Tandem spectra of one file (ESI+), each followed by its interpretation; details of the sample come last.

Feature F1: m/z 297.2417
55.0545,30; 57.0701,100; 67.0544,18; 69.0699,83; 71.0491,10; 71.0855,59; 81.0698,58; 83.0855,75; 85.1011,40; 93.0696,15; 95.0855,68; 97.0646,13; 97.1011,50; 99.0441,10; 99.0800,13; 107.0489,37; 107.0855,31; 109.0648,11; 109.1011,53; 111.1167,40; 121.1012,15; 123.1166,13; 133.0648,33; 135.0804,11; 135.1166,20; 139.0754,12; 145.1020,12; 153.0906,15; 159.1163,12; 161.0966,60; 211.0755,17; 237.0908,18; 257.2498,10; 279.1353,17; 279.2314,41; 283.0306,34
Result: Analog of FA 18:1; mass difference +13.9793, +O -H2. That gives C18H32O3 ([M+H]+). The link is tentative. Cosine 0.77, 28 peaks. RT = 0.2 min.
Annotated peaks: 55.0545 C4H7+; 57.0701 C4H9+; 67.0544 C5H7+; 69.0699 C5H9+; 71.0491 C4H7O+; 71.0855 C5H11+; 81.0698 C6H9+; 83.0855 C6H11+; 85.1011 C6H13+; 93.0696 C7H9+; 95.0855 C7H11+; 97.0646 C6H9O+; 97.1011 C7H13+; 99.0441 C5H7O2+; 99.0800 C6H11O+; 107.0489 C7H7O+; 107.0855 C8H11+; 109.0648 C7H9O+; 109.1011 C8H13+; 111.1167 C8H15+; 121.1012 C9H13+; 123.1166 C9H15+; 133.0648 C9H9O+; 135.0804 C9H11O+; 135.1166 C10H15+; 139.0754 C8H11O2+; 153.0906 C9H13O2+; 161.0966 C11H13O+; 279.2314 C18H31O2+

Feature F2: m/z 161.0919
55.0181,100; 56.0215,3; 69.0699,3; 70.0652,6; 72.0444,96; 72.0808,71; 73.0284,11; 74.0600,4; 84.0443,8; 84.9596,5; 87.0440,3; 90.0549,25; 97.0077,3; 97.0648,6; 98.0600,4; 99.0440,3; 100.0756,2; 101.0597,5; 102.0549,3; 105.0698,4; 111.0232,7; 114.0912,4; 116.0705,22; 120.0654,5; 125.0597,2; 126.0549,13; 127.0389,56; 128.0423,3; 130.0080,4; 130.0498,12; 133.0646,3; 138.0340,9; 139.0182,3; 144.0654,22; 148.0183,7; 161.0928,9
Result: Ion C6H13N2O3+, likely [M+NH4]+ of C6H9NO3; structure open. (p = 0.77). RT = 0.4 min.
Annotated peaks: 55.0181 C3H3O+; 70.0652 C4H8N+; 72.0444 C3H6NO+; 72.0808 C4H10N+; 73.0284 C3H5O2+; 74.0600 C3H8NO+; 84.0443 C4H6NO+; 90.0549 C3H8NO2+; 101.0597 C5H9O2+; 116.0705 C5H10NO2+; 120.0654 C4H10NO3+; 126.0549 C6H8NO2+; 130.0498 C5H8NO3+; 144.0654 C6H10NO3+; 161.0928 C6H13N2O3+ precursor
Chance of each structure for C6H9NO3 [M+NH4]+: 0.49 (3-amino-3-oxopropyl) prop-2-enoate, C=CC(=O)OCCC(N)=O; 0.09 (1-amino-1-oxopropan-2-yl) prop-2-enoate, C=CC(=O)OC(C)C(N)=O; 0.42 not listed

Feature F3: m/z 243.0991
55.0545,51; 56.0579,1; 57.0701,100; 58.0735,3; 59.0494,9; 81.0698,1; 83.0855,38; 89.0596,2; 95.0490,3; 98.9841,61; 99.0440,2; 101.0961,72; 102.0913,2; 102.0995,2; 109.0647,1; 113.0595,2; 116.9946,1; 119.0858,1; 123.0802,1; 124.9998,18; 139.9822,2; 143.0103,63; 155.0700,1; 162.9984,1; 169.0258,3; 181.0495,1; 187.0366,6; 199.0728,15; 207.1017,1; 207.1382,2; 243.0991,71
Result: The ion is C8H20O6P+. Class: Organic phosphoric acids and derivatives. (p = 0.99). RT = 1.2 min.
Annotated peaks: 55.0545 C4H7+; 57.0701 C4H9+; 59.0494 C3H7O+; 83.0855 C6H11+; 98.9841 H4O4P+; 101.0961 C6H13O+; 124.9998 C2H6O4P+; 143.0103 C2H8O5P+; 187.0366 C4H12O6P+; 199.0728 C6H16O5P+; 243.0991 C8H20O6P+ precursor

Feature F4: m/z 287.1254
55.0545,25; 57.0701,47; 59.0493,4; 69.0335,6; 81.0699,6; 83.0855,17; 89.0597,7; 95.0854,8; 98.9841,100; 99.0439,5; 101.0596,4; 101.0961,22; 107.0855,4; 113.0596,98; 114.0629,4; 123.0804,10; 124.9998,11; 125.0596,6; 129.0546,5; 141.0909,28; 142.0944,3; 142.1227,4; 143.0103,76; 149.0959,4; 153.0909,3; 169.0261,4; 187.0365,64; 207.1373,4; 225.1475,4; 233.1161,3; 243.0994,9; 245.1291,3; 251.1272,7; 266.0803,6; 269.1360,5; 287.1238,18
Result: The ion is C15H20NaO4+. This ion alone may not settle the call. (p = 0.95). RT = 3.1 min.
Annotated peaks: 55.0545 C4H7+; 57.0701 C4H9+; 59.0493 C3H7O+; 69.0335 C4H5O+; 81.0699 C6H9+; 83.0855 C6H11+; 95.0854 C7H11+; 99.0439 C5H7O2+; 101.0961 C6H13O+; 113.0596 C6H9O2+; 123.0804 C8H11O+; 125.0596 C7H9O2+; 129.0546 C6H9O3+; 141.0909 C8H13O2+; 143.0103 C7H4NaO2+; 149.0959 C10H13O+; 187.0365 C9H8NaO3+; 207.1373 C13H19O2+; 243.0994 C13H16NaO3+; 251.1272 C14H19O4+; 287.1238 C15H20NaO4+ precursor

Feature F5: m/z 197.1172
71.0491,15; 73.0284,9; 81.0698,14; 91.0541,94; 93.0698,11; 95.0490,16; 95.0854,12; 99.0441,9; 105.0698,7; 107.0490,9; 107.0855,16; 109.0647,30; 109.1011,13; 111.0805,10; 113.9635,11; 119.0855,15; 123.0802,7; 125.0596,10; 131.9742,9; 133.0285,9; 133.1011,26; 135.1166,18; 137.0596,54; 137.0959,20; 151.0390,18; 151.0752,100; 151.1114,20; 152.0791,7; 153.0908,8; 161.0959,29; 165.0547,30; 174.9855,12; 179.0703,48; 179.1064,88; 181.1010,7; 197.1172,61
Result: The ion is C11H17O3+. (p = 1.00). RT = 3.1 min.
Annotated peaks: 71.0491 C4H7O+; 73.0284 C3H5O2+; 81.0698 C6H9+; 91.0541 C7H7+; 93.0698 C7H9+; 95.0490 C6H7O+; 95.0854 C7H11+; 99.0441 C5H7O2+; 105.0698 C8H9+; 107.0490 C7H7O+; 107.0855 C8H11+; 109.0647 C7H9O+; 109.1011 C8H13+; 111.0805 C7H11O+; 119.0855 C9H11+; 123.0802 C8H11O+; 125.0596 C7H9O2+; 133.1011 C10H13+; 135.1166 C10H15+; 137.0596 C8H9O2+; 137.0959 C9H13O+; 151.0752 C9H11O2+; 151.1114 C10H15O+; 153.0908 C9H13O2+; 161.0959 C11H13O+; 179.1064 C11H15O2+; 197.1172 C11H17O3+ precursor

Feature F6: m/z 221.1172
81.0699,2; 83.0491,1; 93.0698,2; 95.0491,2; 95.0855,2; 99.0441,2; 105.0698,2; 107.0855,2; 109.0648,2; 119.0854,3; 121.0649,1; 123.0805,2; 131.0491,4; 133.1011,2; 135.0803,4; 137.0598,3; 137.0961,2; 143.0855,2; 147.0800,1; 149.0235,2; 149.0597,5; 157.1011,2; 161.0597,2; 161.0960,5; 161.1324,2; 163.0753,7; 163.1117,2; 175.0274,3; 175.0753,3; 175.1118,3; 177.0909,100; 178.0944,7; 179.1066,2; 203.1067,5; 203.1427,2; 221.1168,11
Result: The ion is C13H17O3+. (p = 1.00). RT = 3.5 min.
Annotated peaks: 149.0597 C9H9O2+; 161.0960 C11H13O+; 163.0753 C10H11O2+; 177.0909 C11H13O2+; 203.1067 C13H15O2+; 221.1168 C13H17O3+ precursor

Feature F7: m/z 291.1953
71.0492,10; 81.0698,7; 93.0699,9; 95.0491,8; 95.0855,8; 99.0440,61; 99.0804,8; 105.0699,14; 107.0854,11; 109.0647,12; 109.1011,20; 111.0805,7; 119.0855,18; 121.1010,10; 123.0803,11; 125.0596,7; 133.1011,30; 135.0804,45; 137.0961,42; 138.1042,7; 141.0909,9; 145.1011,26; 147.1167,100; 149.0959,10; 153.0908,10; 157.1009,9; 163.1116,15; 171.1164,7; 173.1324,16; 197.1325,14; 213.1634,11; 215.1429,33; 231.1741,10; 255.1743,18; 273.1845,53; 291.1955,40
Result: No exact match. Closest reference: androstanedione, CC12CCC3C(CCC4CC(=O)CCC43C)C1CCC2=O ([M+H]+ 289.2162), shifted by +1.9793 (+O -CH2). Formula C18H26O3, [M+H]+. The scaffold is a hypothesis. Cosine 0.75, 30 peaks. RT = 4.0 min.
Annotated peaks: 71.0492 C4H7O+; 81.0698 C6H9+; 93.0699 C7H9+; 95.0491 C6H7O+; 95.0855 C7H11+; 99.0440 C5H7O2+; 99.0804 C6H11O+; 105.0699 C8H9+; 107.0854 C8H11+; 109.0647 C7H9O+; 109.1011 C8H13+; 111.0805 C7H11O+; 119.0855 C9H11+; 121.1010 C9H13+; 123.0803 C8H11O+; 125.0596 C7H9O2+; 133.1011 C10H13+; 135.0804 C9H11O+; 137.0961 C9H13O+; 145.1011 C11H13+; 147.1167 C11H15+; 149.0959 C10H13O+; 157.1009 C12H13+; 163.1116 C11H15O+; 171.1164 C13H15+; 173.1324 C13H17+; 197.1325 C15H17+; 213.1634 C16H21+; 215.1429 C15H19O+; 231.1741 C16H23O+; 255.1743 C18H23O+; 273.1845 C18H25O2+; 291.1955 C18H27O3+ precursor

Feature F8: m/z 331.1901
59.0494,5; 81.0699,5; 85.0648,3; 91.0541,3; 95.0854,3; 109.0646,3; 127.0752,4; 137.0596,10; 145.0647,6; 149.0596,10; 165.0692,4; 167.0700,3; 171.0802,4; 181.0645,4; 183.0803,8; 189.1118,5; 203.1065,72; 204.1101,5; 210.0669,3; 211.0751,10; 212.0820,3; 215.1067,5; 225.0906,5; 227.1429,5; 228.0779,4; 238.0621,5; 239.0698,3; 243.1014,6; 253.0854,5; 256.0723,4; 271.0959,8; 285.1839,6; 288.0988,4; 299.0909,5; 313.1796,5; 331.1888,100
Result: The ion is C20H27O4+. (p = 1.00). RT = 4.8 min.
Annotated peaks: 59.0494 C3H7O+; 81.0699 C6H9+; 91.0541 C7H7+; 95.0854 C7H11+; 109.0646 C7H9O+; 127.0752 C7H11O2+; 137.0596 C8H9O2+; 145.0647 C10H9O+; 149.0596 C9H9O2+; 165.0692 C13H9+; 167.0700 C9H11O3+; 171.0802 C12H11O+; 181.0645 C13H9O+; 183.0803 C13H11O+; 189.1118 C9H17O4+; 203.1065 C13H15O2+; 215.1067 C14H15O2+; 227.1429 C16H19O+; 243.1014 C15H15O3+; 285.1839 C19H25O2+; 313.1796 C20H25O3+; 331.1888 C20H27O4+ precursor

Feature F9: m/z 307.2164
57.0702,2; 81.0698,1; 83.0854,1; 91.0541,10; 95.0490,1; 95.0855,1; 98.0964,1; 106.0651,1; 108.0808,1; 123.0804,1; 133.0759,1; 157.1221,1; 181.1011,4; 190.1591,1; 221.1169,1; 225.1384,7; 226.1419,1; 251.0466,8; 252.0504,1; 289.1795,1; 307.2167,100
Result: Ion C21H27N2+, likely [M+H]+ of C21H26N2; structure open. (p = 0.94). RT = 4.9 min.
Annotated peaks: 57.0702 C4H9+; 81.0698 C6H9+; 83.0854 C6H11+; 91.0541 C7H7+; 95.0855 C7H11+; 98.0964 C6H12N+; 106.0651 C7H8N+; 108.0808 C7H10N+; 133.0759 C8H9N2+; 181.1011 C14H13+; 190.1591 C13H20N+; 225.1384 C15H17N2+; 307.2167 C21H27N2+ precursor

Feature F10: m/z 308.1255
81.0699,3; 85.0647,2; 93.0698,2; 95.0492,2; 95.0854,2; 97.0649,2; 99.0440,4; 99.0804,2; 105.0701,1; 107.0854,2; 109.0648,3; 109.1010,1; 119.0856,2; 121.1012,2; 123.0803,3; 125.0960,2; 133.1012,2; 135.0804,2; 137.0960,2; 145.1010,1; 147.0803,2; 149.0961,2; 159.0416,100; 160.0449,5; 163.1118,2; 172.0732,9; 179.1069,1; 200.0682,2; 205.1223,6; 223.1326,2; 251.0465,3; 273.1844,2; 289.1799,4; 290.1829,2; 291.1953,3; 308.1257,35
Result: Ion C17H19NNaO3+, likely [M+Na]+ of C17H19NO3; structure open. This ion alone may not settle the call. (p = 0.93). RT = 5.2 min.
Annotated peaks: 159.0416 C8H8NaO2+; 172.0732 C9H11NNaO+; 205.1223 C13H17O2+; 308.1257 C17H19NNaO3+ precursor

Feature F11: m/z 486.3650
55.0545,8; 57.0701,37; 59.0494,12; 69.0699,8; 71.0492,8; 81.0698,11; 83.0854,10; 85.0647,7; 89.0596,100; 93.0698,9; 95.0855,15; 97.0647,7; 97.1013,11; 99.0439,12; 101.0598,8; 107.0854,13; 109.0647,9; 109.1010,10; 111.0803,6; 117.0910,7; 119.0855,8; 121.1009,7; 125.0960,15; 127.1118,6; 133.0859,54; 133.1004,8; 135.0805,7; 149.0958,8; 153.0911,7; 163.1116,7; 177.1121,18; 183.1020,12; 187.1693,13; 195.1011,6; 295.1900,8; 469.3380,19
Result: Best formula C24H47N5O5 as [M+H]+; not identified further. RT = 5.4 min.
Annotated peaks: 55.0545 C4H7+; 57.0701 C4H9+; 59.0494 C3H7O+; 69.0699 C5H9+; 71.0492 C4H7O+; 81.0698 C6H9+; 83.0854 C6H11+; 85.0647 C5H9O+; 93.0698 C7H9+; 95.0855 C7H11+; 97.0647 C6H9O+; 97.1013 C7H13+; 99.0439 C5H7O2+; 101.0598 C5H9O2+; 107.0854 C8H11+; 109.0647 C7H9O+; 109.1010 C8H13+; 111.0803 C7H11O+; 117.0910 C6H13O2+; 119.0855 C9H11+; 121.1009 C9H13+; 125.0960 C8H13O+; 127.1118 C8H15O+; 133.1004 C10H13+; 135.0805 C9H11O+; 149.0958 C10H13O+; 153.0911 C9H13O2+; 163.1116 C11H15O+; 183.1020 C10H15O3+; 187.1693 C11H23O2+; 195.1011 C11H15O3+; 295.1900 C17H27O4+; 469.3380 C24H45N4O5+

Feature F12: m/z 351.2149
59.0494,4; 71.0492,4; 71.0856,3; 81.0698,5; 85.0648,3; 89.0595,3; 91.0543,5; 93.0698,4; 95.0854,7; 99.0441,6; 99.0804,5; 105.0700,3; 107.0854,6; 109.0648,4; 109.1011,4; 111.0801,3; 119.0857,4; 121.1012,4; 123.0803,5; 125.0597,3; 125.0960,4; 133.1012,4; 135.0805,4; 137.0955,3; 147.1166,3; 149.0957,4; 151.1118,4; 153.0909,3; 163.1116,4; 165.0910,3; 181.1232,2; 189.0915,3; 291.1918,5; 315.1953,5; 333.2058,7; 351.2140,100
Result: No confident match or formula. RT = 5.4 min

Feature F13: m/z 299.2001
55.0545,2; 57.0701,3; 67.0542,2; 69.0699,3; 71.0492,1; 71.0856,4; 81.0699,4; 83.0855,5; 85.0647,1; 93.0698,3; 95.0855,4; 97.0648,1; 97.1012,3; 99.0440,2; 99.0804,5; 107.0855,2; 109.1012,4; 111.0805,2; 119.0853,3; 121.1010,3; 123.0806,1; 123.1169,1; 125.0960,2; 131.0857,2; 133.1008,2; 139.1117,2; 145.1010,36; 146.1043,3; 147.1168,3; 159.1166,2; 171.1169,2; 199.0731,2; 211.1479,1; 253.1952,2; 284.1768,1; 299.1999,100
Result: The ion is C20H27O2+. (p = 1.00). RT = 5.5 min.
Annotated peaks: 55.0545 C4H7+; 57.0701 C4H9+; 67.0542 C5H7+; 69.0699 C5H9+; 71.0492 C4H7O+; 71.0856 C5H11+; 81.0699 C6H9+; 83.0855 C6H11+; 93.0698 C7H9+; 95.0855 C7H11+; 97.1012 C7H13+; 99.0440 C5H7O2+; 99.0804 C6H11O+; 107.0855 C8H11+; 109.1012 C8H13+; 111.0805 C7H11O+; 119.0853 C9H11+; 121.1010 C9H13+; 123.1169 C9H15+; 125.0960 C8H13O+; 131.0857 C10H11+; 133.1008 C10H13+; 139.1117 C9H15O+; 145.1010 C11H13+; 147.1168 C11H15+; 159.1166 C12H15+; 171.1169 C13H15+; 253.1952 C19H25+; 299.1999 C20H27O2+ precursor

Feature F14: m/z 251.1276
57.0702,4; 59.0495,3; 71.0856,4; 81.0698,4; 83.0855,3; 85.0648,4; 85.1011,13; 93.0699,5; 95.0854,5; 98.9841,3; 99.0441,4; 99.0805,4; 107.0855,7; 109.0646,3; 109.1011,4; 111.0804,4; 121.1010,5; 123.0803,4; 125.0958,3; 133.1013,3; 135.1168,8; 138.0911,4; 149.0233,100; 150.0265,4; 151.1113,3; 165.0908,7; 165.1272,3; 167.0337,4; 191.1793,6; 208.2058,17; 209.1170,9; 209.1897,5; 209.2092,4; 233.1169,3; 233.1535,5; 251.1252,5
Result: Ion C14H19O4+, likely [M+H]+ of C14H18O4; structure open. Class: Benzene and substituted derivatives. (p = 0.98). RT = 5.5 min.
Annotated peaks: 57.0702 C4H9+; 81.0698 C6H9+; 85.0648 C5H9O+; 85.1011 C6H13+; 93.0699 C7H9+; 95.0854 C7H11+; 99.0441 C5H7O2+; 99.0805 C6H11O+; 107.0855 C8H11+; 111.0804 C7H11O+; 121.1010 C9H13+; 135.1168 C10H15+; 149.0233 C8H5O3+; 165.0908 C10H13O2+; 167.0337 C8H7O4+; 209.1170 C12H17O3+; 251.1252 C14H19O4+ precursor

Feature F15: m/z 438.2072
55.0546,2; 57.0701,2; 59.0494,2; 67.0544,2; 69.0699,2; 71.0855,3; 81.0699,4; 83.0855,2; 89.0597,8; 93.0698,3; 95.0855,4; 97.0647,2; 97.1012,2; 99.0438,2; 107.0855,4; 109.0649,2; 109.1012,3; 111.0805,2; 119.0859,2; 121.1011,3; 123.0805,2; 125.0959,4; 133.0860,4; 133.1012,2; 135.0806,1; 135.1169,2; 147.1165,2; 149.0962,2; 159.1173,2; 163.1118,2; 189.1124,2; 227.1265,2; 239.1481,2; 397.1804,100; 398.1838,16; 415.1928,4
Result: Not annotated. RT = 5.8 min

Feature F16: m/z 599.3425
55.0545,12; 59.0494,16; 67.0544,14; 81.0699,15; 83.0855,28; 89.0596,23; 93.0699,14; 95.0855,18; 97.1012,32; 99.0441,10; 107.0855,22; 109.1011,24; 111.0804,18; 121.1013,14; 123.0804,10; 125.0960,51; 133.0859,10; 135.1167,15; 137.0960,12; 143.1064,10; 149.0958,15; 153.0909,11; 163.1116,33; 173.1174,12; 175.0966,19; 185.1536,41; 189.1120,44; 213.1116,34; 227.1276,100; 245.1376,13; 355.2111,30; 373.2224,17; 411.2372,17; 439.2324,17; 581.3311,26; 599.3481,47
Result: The ion is best explained as C31H51O11+. RT = 5.9 min.
Annotated peaks: 55.0545 C4H7+; 59.0494 C3H7O+; 67.0544 C5H7+; 81.0699 C6H9+; 83.0855 C6H11+; 89.0596 C4H9O2+; 93.0699 C7H9+; 95.0855 C7H11+; 97.1012 C7H13+; 99.0441 C5H7O2+; 107.0855 C8H11+; 109.1011 C8H13+; 111.0804 C7H11O+; 121.1013 C9H13+; 123.0804 C8H11O+; 125.0960 C8H13O+; 133.0859 C6H13O3+; 135.1167 C10H15+; 137.0960 C9H13O+; 143.1064 C8H15O2+; 149.0958 C10H13O+; 153.0909 C9H13O2+; 163.1116 C11H15O+; 173.1174 C9H17O3+; 175.0966 C8H15O4+; 185.1536 C11H21O2+; 189.1120 C9H17O4+; 213.1116 C11H17O4+; 227.1276 C12H19O4+; 245.1376 C12H21O5+; 355.2111 C19H31O6+; 373.2224 C19H33O7+; 411.2372 C22H35O7+; 439.2324 C23H35O8+; 581.3311 C31H49O10+; 599.3481 C31H51O11+ precursor

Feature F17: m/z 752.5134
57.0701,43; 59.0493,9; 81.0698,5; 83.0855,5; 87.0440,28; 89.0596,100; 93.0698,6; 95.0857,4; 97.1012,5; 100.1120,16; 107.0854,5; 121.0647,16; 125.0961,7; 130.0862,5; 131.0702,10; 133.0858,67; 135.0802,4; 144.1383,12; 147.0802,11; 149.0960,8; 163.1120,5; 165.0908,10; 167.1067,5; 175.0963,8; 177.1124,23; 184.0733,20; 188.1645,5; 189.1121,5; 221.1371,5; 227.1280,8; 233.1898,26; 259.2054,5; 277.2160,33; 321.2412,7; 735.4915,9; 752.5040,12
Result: Ion C38H74NO13+, likely [M+NH4]+ of C38H70O13; structure open. (p = 0.93). RT = 6.6 min.
Annotated peaks: 57.0701 C4H9+; 59.0493 C3H7O+; 81.0698 C6H9+; 83.0855 C6H11+; 87.0440 C4H7O2+; 89.0596 C4H9O2+; 93.0698 C7H9+; 95.0857 C7H11+; 97.1012 C7H13+; 107.0854 C8H11+; 121.0647 C8H9O+; 125.0961 C8H13O+; 131.0702 C6H11O3+; 133.0858 C6H13O3+; 135.0802 C9H11O+; 147.0802 C10H11O+; 149.0960 C10H13O+; 163.1120 C11H15O+; 165.0908 C10H13O2+; 167.1067 C10H15O2+; 175.0963 C8H15O4+; 177.1124 C8H17O4+; 184.0733 C9H12O4+•; 188.1645 C10H22NO2+; 189.1121 C9H17O4+; 227.1280 C12H19O4+; 233.1898 C16H25O+; 259.2054 C18H27O+; 277.2160 C18H29O2+; 321.2412 C20H33O3+
Chance of each structure for C38H70O13 [M+NH4]+: 0.48 CC(C)(C)CC(C)(C)c1ccc(OCCOCCOCCOCCOCCOCCOCCOCCOCCOCCOCCOCCO)cc1; 0.09 CCCCCCCCc1ccc(OCCOCCOCCOCCOCCOCCOCCOCCOCCOCCOCCOCCO)cc1; 0.43 not listed

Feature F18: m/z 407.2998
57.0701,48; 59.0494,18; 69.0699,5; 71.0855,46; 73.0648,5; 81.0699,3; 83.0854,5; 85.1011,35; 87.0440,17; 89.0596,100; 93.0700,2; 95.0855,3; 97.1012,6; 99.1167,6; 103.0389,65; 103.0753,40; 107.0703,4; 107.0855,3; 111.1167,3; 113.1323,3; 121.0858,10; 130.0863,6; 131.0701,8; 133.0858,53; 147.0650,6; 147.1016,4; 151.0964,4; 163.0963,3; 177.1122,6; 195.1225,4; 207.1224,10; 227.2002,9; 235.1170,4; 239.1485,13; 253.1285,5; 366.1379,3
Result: Ion C21H43O7+, likely [M+H]+ of C21H42O7; structure open. (p = 0.98). RT = 7.0 min.
Annotated peaks: 57.0701 C4H9+; 59.0494 C3H7O+; 69.0699 C5H9+; 71.0855 C5H11+; 73.0648 C4H9O+; 83.0854 C6H11+; 85.1011 C6H13+; 87.0440 C4H7O2+; 89.0596 C4H9O2+; 97.1012 C7H13+; 99.1167 C7H15+; 103.0389 C4H7O3+; 103.0753 C5H11O2+; 107.0703 C4H11O3+; 121.0858 C5H13O3+; 131.0701 C6H11O3+; 133.0858 C6H13O3+; 147.0650 C6H11O4+; 147.1016 C7H15O3+; 177.1122 C8H17O4+; 207.1224 C9H19O5+; 227.2002 C14H27O2+; 239.1485 C10H23O6+; 253.1285 C10H21O7+
Chance of each structure for C21H42O7 [M+H]+: 0.12 CCCCCCCCCCCOCCOCCOCCOCCOCC(=O)O; 0.88 not listed

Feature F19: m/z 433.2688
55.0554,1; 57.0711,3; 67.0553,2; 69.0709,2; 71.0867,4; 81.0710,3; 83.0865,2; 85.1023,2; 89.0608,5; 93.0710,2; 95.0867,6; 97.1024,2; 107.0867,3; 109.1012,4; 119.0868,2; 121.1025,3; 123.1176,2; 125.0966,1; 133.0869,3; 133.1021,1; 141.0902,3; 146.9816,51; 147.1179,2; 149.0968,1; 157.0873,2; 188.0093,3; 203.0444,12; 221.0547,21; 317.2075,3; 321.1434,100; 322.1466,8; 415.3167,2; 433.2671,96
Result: Ion C20H43NaO6P+, likely [M+Na]+ of C20H43O6P; structure open. Class: Organic phosphoric acids and derivatives. (p = 0.96). RT = 7.9 min.
Annotated peaks: 109.1012 C8H13+; 146.9816 C2H5NaO4P+; 203.0444 C6H13NaO4P+; 221.0547 C6H15NaO5P+; 321.1434 C12H27NaO6P+; 433.2671 C20H43NaO6P+ precursor
Chance of each structure for C20H43O6P [M+Na]+: 0.08 CCCCCCCCOP(=O)(OCCOCCCC)OCCOCCCC (in silico); 0.08 CCCCOCCOP(=O)(OCCOCCCC)OCC(CC)CCCC (in silico); 0.84 not listed

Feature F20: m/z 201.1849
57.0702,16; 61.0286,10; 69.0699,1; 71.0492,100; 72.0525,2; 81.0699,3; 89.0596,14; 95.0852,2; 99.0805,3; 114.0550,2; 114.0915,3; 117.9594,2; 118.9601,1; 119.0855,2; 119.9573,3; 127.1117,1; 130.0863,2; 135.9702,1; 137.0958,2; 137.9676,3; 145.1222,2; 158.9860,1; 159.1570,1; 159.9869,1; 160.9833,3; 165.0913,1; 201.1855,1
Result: Ion C12H25O2+, likely [M+H]+ of C12H24O2; structure open. (p = 0.92). RT = 8.1 min.
Annotated peaks: 57.0702 C4H9+; 61.0286 C2H5O2+; 71.0492 C4H7O+; 201.1855 C12H25O2+ precursor

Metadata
Source given for the study: built environment
MS platform: Q Exactive
Method: C18 positive ESI Q Exactive Plus
Setting: teaching building
Material: metal surface swab
Surface location: floor_addIfOfficeOrLab
Extract: 50% ethanol
Project: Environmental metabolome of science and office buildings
